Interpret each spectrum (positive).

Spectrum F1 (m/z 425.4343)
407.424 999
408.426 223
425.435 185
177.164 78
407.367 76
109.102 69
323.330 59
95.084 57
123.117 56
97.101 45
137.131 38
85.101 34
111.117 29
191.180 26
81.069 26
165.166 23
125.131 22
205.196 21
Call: The ion is C28H57O2+. Retention time: 18.1 min.
Peak assignments: 97.101 = C7H13+; 109.102 = C8H13+; 177.164 = C13H21+; 323.330 = C22H43O+; 407.424 = C28H55O+ (H2O lost); 425.435 = precursor

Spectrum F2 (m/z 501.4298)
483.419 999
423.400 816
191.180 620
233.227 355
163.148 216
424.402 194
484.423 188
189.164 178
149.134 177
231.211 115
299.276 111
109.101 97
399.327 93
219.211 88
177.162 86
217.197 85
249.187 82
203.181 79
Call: Ion C33H57O3+, likely [M+H]+ of C33H56O3; structure open. Class: Prenol lipids. Retention time: 18.2 min.
Peak assignments: 109.101 = C8H13+; 189.164 = C14H21+; 191.180 = C14H23+; 219.211 = C16H27+; 231.211 = C17H27+; 233.227 = C17H29+; 399.327 = C27H43O2+; 423.400 = C31H51+ (C2H6O3 lost); 483.419 = C33H55O2+ (H2O lost)

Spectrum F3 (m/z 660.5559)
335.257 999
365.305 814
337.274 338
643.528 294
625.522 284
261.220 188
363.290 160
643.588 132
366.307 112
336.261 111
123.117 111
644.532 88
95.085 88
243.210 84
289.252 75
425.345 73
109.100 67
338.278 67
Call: diacylglycerol; DG 38:5; C41H70O5; [M+NH4]+. Retention time: 19.1 min.
Peak assignments: 95.085 = C7H11+; 109.100 = C8H13+; 243.210 = C18H27+; 261.220 = C18H29O+; 289.252 = C20H33O+; 335.257 = C21H35O3+; 337.274 = C21H37O3+; 363.290 = C23H39O3+; 365.305 = C23H41O3+; 625.522 = C41H69O4+ (H2O + NH3 lost); 643.528 = C41H71O5+ (NH3 lost)

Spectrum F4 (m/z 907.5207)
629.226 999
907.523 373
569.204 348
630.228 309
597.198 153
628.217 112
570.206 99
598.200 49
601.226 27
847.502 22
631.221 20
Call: Unassigned. Retention time: 17.9 min.

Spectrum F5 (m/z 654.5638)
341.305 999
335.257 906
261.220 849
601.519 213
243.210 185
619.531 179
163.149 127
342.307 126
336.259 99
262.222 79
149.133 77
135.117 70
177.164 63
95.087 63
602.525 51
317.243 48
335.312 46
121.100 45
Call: The ion is C39H76NO6+. Class: Glycerolipids. Retention time: 18.1 min.
Peak assignments: 177.164 = C13H21+; 243.210 = C18H27+; 261.220 = C18H29O+; 335.257 = C21H35O3+; 341.305 = C21H41O3+; 601.519 = C39H69O4+ (2 H2O + NH3 lost); 619.531 = C39H71O5+ (H2O + NH3 lost)

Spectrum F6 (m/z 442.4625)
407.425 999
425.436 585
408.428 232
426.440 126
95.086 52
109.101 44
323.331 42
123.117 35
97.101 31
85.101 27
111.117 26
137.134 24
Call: Ion C28H60NO2+, likely [M+NH4]+ of C28H56O2; structure open. Class: Fatty Acyls. Retention time: 18.1 min.
Peak assignments: 95.086 = C7H11+; 109.101 = C8H13+; 407.425 = C28H55O+ (H2O + NH3 lost); 425.436 = C28H57O2+ (NH3 lost)

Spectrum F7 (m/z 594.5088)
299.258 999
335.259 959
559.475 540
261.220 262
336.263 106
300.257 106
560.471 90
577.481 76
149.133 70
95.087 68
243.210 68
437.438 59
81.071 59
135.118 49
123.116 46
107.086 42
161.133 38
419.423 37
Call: Fragments are those of a diacylglycerol. Mass fits DG 15:0_18:3, C36H64O5, as [M+NH4]+. Double-bond positions are not determined. Retention time: 18.4 min.
Peak assignments: 107.086 = C8H11+; 243.210 = C18H27+; 299.258 = C18H35O3+; 335.259 = C21H35O3+; 577.481 = C36H65O5+ (NH3 lost)

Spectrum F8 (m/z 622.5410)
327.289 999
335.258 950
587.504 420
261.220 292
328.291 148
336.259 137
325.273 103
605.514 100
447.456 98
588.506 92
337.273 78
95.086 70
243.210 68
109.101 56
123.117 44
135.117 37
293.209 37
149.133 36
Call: [M+NH4]+ of DG 17:0_18:3, C38H68O5 (rule-based lipid annotation). Chain lengths come from the fragments; sn-positions and double-bond positions are open. Retention time: 19.3 min.
Peak assignments: 95.086 = C7H11+; 109.101 = C8H13+; 243.210 = C18H27+; 261.220 = C18H29O+; 325.273 = C20H37O3+; 327.289 = C20H39O3+; 335.258 = C21H35O3+; 337.273 = C21H37O3+; 447.456 = C31H59O+; 587.504 = C38H67O4+ (H2O + NH3 lost); 605.514 = C38H69O5+ (NH3 lost)

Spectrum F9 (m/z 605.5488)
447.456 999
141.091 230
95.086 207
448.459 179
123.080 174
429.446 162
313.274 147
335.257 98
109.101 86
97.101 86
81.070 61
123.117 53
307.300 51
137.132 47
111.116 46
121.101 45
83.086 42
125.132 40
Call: Ion formula probably C39H73O4+. Retention time: 18.9 min.
Peak assignments: 81.070 = C6H9+; 83.086 = C6H11+; 95.086 = C7H11+; 97.101 = C7H13+; 109.101 = C8H13+; 123.080 = C8H11O+; 125.132 = C9H17+; 137.132 = C10H17+; 141.091 = C8H13O2+; 307.300 = C21H39O+; 313.274 = C19H37O3+; 335.257 = C21H35O3+; 429.446 = C31H57+; 447.456 = C31H59O+

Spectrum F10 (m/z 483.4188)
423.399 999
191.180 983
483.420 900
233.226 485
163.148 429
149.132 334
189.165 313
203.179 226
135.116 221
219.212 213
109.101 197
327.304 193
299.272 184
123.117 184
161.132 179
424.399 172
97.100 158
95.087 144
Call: The ion is C33H55O2+. Class: Prenol lipids. Retention time: 18.2 min.
Peak assignments: 97.100 = C7H13+; 109.101 = C8H13+; 189.165 = C14H21+; 191.180 = C14H23+; 233.226 = C17H29+; 299.272 = C22H35+; 327.304 = C24H39+; 423.399 = C31H51+ (C2H4O2 lost); 483.420 = precursor

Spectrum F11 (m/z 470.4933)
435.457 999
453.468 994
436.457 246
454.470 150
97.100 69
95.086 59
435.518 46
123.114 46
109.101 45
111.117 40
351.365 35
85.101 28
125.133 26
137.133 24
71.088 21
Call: Ion C30H64NO2+, likely [M+NH4]+ of C30H60O2; structure open. Class: Fatty Acyls. Retention time: 19.3 min.
Peak assignments: 95.086 = C7H11+; 97.100 = C7H13+; 109.101 = C8H13+; 111.117 = C8H15+; 435.457 = C30H59O+ (H2O + NH3 lost); 453.468 = C30H61O2+ (NH3 lost)

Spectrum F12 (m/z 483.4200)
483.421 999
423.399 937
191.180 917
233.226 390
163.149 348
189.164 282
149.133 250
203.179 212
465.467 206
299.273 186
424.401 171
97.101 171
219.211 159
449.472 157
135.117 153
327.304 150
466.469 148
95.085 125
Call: Ion C33H55O2+, likely [M+H]+ of C33H54O2; structure open. Class: Prenol lipids. Retention time: 19.0 min.
Peak assignments: 95.085 = C7H11+; 97.101 = C7H13+; 189.164 = C14H21+; 191.180 = C14H23+; 219.211 = C16H27+; 233.226 = C17H29+; 299.273 = C22H35+; 327.304 = C24H39+; 423.399 = C31H51+ (C2H4O2 lost); 483.421 = precursor

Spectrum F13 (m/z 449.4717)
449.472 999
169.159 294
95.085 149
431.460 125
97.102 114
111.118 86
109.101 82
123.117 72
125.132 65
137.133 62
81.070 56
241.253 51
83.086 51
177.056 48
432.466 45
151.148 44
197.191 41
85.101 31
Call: Ion formula probably C31H61O+. Retention time: 18.7 min.
Peak assignments: 81.070 = C6H9+; 83.086 = C6H11+; 85.101 = C6H13+; 95.085 = C7H11+; 97.102 = C7H13+; 109.101 = C8H13+; 111.118 = C8H15+; 125.132 = C9H17+; 151.148 = C11H19+; 169.159 = C11H21O+; 197.191 = C13H25O+; 241.253 = C16H33O+; 431.460 = C31H59+ (H2O lost); 449.472 = precursor

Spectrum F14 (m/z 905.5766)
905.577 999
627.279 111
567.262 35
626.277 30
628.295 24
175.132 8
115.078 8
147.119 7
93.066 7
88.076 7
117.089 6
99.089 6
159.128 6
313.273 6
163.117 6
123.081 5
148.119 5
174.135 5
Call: Unassigned. Retention time: 18.1 min.

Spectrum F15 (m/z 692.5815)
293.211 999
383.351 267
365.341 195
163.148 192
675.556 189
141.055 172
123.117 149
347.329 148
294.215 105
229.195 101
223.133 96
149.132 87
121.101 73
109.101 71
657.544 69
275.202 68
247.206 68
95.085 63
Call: Ion formula probably C42H78NO6+. Retention time: 18.4 min.
Peak assignments: 95.085 = C7H11+; 109.101 = C8H13+; 141.055 = C7H9O3+; 223.133 = C13H19O3+; 229.195 = C17H25+; 247.206 = C17H27O+; 275.202 = C18H27O2+; 293.211 = C18H29O3+; 347.329 = C24H43O+; 365.341 = C24H45O2+; 383.351 = C24H47O3+; 657.544 = C42H73O5+ (H2O + NH3 lost); 675.556 = C42H75O6+ (NH3 lost)

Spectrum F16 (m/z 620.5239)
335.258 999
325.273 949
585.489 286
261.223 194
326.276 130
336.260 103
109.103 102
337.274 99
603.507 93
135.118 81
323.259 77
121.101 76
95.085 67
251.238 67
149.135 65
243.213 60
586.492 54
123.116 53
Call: [M+NH4]+ of DG 17:1_18:3, C38H66O5 (rule-based lipid annotation). Chain lengths come from the fragments; sn-positions and double-bond positions are open. Retention time: 18.5 min.
Peak assignments: 95.085 = C7H11+; 251.238 = C17H31O+; 323.259 = C20H35O3+; 325.273 = C20H37O3+; 335.258 = C21H35O3+; 337.274 = C21H37O3+; 585.489 = C38H65O4+ (H2O + NH3 lost)

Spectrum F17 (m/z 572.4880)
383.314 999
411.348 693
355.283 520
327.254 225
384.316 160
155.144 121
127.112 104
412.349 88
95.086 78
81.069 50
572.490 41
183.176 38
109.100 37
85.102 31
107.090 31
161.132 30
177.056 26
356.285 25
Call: triacylglycerol; TG 30:0; C33H62O6; [M+NH4]+. Sum composition; the individual chains are not resolved. Retention time: 19.1 min.
Peak assignments: 81.069 = C6H9+; 95.086 = C7H11+; 127.112 = C8H15O+; 327.254 = C19H35O4+; 355.283 = C21H39O4+; 383.314 = C23H43O4+; 411.348 = C25H47O4+; 572.490 = precursor

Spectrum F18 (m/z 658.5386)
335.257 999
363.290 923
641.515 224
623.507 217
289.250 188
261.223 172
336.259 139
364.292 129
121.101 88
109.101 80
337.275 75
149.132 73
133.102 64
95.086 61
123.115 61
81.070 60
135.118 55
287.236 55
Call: [M+NH4]+ of DG 18:3_20:3, C41H68O5 (rule-based lipid annotation). Double-bond positions are not determined. Retention time: 18.4 min.
Peak assignments: 81.070 = C6H9+; 95.086 = C7H11+; 109.101 = C8H13+; 287.236 = C20H31O+; 335.257 = C21H35O3+; 363.290 = C23H39O3+; 641.515 = C41H69O5+ (NH3 lost)

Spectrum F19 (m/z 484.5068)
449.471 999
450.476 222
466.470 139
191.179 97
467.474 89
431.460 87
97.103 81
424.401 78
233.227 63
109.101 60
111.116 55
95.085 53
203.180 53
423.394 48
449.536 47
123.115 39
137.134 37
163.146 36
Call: Ion C31H66NO2+, likely [M+NH4]+ of C31H62O2; structure open. Class: Fatty Acyls. Retention time: 18.9 min.
Peak assignments: 95.085 = C7H11+; 109.101 = C8H13+; 111.116 = C8H15+; 191.179 = C14H23+; 233.227 = C17H29+; 431.460 = C31H59+ (2 H2O + NH3 lost); 449.471 = C31H61O+ (H2O + NH3 lost)

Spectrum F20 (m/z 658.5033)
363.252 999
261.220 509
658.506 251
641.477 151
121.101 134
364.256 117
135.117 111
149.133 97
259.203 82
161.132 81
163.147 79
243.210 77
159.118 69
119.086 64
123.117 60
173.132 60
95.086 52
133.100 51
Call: Ion C40H68NO6+, likely [M+NH4]+ of C40H64O6; structure open. Class: Glycerolipids. Retention time: 18.1 min.
Peak assignments: 95.086 = C7H11+; 119.086 = C9H11+; 173.132 = C13H17+; 243.210 = C18H27+; 363.252 = C22H35O4+; 641.477 = C40H65O6+ (NH3 lost); 658.506 = precursor

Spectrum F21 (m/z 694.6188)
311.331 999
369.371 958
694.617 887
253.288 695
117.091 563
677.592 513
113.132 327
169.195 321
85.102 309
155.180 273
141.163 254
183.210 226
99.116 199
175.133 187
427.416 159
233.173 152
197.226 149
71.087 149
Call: Ion C39H84NO8+, likely [M+NH4]+ of C39H80O8; structure open. Class: Organooxygen compounds. Retention time: 19.2 min.
Peak assignments: 85.102 = C6H13+; 113.132 = C8H17+; 117.091 = C6H13O2+; 141.163 = C10H21+; 155.180 = C11H23+; 169.195 = C12H25+; 175.133 = C9H19O3+; 183.210 = C13H27+; 197.226 = C14H29+; 253.288 = C18H37+; 311.331 = C21H43O+; 369.371 = C24H49O2+; 677.592 = C39H81O8+ (NH3 lost); 694.617 = precursor
Structure candidates for C39H80O8 [M+NH4]+, most likely first: CCCCCCCCCCCCCCCCCCOC(C)COC(C)COC(C)COC(C)COC(C)COC(C)COC(C)CO: 8%; CCCCCCCCCCCCCCCCCCOCC(C)OCC(C)OCC(C)OCC(C)OCC(C)OCC(C)OCC(C)O (in silico): 7%; not listed: 85%

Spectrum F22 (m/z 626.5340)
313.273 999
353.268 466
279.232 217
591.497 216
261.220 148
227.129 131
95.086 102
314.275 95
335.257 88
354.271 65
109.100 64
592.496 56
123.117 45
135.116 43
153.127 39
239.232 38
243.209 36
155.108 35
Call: Ion formula probably C37H72NO6+. Retention time: 18.1 min.
Peak assignments: 95.086 = C7H11+; 261.220 = C18H29O+; 279.232 = C18H31O2+; 313.273 = C19H37O3+; 335.257 = C21H35O3+; 353.268 = C21H37O4+; 591.497 = C37H67O5+ (H2O + NH3 lost)

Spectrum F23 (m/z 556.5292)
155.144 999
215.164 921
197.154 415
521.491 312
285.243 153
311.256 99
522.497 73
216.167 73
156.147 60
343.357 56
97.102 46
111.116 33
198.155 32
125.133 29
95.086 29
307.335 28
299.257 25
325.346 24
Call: Ion C34H70NO4+, likely [M+NH4]+ of C34H66O4; structure open. Class: Fatty Acyls. Retention time: 18.5 min.
Peak assignments: 155.144 = C10H19O+; 197.154 = C12H21O2+; 215.164 = C12H23O3+; 285.243 = C17H33O3+; 343.357 = C22H47O2+; 521.491 = C34H65O3+ (H2O + NH3 lost)

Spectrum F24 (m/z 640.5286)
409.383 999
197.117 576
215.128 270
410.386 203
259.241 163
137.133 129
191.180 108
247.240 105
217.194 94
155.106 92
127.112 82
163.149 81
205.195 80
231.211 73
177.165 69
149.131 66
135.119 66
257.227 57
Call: Ion C41H70NO4+, likely [M+NH4]+ of C41H66O4; structure open. Class: Prenol lipids. Retention time: 18.8 min.
Peak assignments: 127.112 = C8H15O+; 137.133 = C10H17+; 155.106 = C9H15O2+; 177.165 = C13H21+; 191.180 = C14H23+; 197.117 = C11H17O3+; 205.195 = C15H25+; 215.128 = C11H19O4+; 217.194 = C16H25+; 231.211 = C17H27+; 257.227 = C19H29+; 409.383 = C30H49+

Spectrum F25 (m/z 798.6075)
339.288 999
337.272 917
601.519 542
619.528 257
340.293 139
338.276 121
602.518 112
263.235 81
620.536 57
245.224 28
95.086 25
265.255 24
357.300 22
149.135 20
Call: MGDG 18:1_18:2, C45H80O10, [M+NH4]+; monogalactosyldiacylglycerol by its class-specific fragments. Double-bond positions are not determined. Retention time: 17.9 min.
Peak assignments: 337.272 = C21H37O3+; 339.288 = C21H39O3+; 601.519 = C39H69O4+; 619.528 = C39H71O5+

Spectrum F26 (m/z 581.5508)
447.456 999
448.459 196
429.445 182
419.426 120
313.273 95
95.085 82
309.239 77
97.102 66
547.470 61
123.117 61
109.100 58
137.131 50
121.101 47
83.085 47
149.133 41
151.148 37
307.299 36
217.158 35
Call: Ion formula probably C37H73O4+. Retention time: 18.8 min.
Peak assignments: 83.085 = C6H11+; 95.085 = C7H11+; 97.102 = C7H13+; 109.100 = C8H13+; 313.273 = C19H37O3+; 419.426 = C29H55O+; 447.456 = C31H59O+

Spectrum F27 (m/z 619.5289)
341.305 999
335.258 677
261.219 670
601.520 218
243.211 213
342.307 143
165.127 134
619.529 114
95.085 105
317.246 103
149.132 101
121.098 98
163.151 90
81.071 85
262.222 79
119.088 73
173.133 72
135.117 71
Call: Ion C39H71O5+, likely [M+H]+ of C39H70O5; structure open. Class: Glycerolipids. Retention time: 18.1 min.
Peak assignments: 95.085 = C7H11+; 165.127 = C11H17O+; 173.133 = C13H17+; 243.211 = C18H27+; 317.246 = C21H33O2+; 335.258 = C21H35O3+; 341.305 = C21H41O3+; 601.520 = C39H69O4+ (H2O lost); 619.529 = precursor

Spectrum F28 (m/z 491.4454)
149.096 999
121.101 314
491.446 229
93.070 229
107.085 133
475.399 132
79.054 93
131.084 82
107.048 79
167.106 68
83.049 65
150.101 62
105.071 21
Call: Formula only (level 4): C32H58O3, [M+H]+. Retention time: 18.4 min.
Peak assignments: 79.054 = C6H7+; 83.049 = C5H7O+; 93.070 = C7H9+; 107.048 = C7H7O+; 107.085 = C8H11+; 149.096 = C10H13O+; 167.106 = C10H15O2+; 491.446 = precursor

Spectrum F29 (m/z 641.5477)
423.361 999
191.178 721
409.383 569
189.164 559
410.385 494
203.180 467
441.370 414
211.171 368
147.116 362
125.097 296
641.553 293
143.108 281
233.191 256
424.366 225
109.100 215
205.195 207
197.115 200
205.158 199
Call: The ion is C42H73O4+. Class: Prenol lipids. Retention time: 19.2 min.
Peak assignments: 109.100 = C8H13+; 125.097 = C8H13O+; 189.164 = C14H21+; 205.158 = C14H21O+; 205.195 = C15H25+; 233.191 = C16H25O+; 409.383 = C30H49+; 423.361 = C30H47O+; 641.553 = precursor

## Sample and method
Source given for the study: eudicotyledons
Instrument: Maxis II q-TOF
Preparation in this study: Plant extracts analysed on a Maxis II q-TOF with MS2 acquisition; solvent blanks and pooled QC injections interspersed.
Dataset: Various plant parts
